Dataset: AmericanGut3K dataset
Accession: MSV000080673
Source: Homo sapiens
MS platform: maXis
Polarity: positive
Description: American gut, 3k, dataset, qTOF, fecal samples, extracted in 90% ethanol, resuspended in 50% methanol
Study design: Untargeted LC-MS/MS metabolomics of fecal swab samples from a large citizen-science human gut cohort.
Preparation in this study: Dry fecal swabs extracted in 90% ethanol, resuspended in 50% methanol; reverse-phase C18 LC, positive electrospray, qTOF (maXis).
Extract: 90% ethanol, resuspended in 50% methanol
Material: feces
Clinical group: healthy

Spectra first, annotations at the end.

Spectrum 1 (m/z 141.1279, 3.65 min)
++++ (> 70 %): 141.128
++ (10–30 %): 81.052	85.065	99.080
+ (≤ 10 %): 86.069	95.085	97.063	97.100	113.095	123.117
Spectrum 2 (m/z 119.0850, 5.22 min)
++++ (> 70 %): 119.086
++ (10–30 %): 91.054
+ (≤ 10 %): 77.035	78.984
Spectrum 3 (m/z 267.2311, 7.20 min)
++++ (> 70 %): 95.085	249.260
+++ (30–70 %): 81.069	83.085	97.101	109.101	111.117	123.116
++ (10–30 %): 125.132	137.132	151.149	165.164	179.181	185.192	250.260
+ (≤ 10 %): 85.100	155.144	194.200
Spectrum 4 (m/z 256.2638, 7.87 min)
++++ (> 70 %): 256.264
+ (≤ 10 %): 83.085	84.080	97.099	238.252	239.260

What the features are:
1 (141.1279): Likely formula C9H16O ([M+H]+, ion C9H17O+). Estimated probability 0.96.
Structure candidates for C9H16O [M+H]+, most likely first: 3-nonen-2-one, CCCCCC=CC(C)=O: 0.43 | 8-Nonen-2-one, C=CCCCCCC(C)=O: 0.11 | 1-Nonen-4-one, C=CCC(=O)CCCCC: 0.08 | something else: 0.38
Peak assignments: 141.128 precursor | 123.117 C9H15+ loss of H2O | 113.095 C7H13O+ loss of C2H4 | 99.080 C6H11O+ loss of C3H6 | 97.100 C7H13+ loss of C2H4O | 95.085 C7H11+ loss of C2H6O | 85.065 C5H9O+ loss of C4H8
2 (119.0850): The ion is C9H11+. Estimated probability 0.95.
Peak assignments: 119.086 precursor | 91.054 C7H7+ loss of C2H4
3 (267.2311): The ion is C17H31O2+.
Peak assignments: 165.164 C12H21+ | 137.132 C10H17+ | 125.132 C9H17+ | 123.116 C9H15+ | 111.117 C8H15+ | 109.101 C8H13+ | 97.101 C7H13+ | 95.085 C7H11+ | 85.100 C6H13+ | 83.085 C6H11+ | 81.069 C6H9+
4 (256.2638): The ion is C16H34NO+.
Peak assignments: 256.264 precursor | 238.252 C16H32N+ loss of H2O | 84.080 C5H10N+ | 83.085 C6H11+
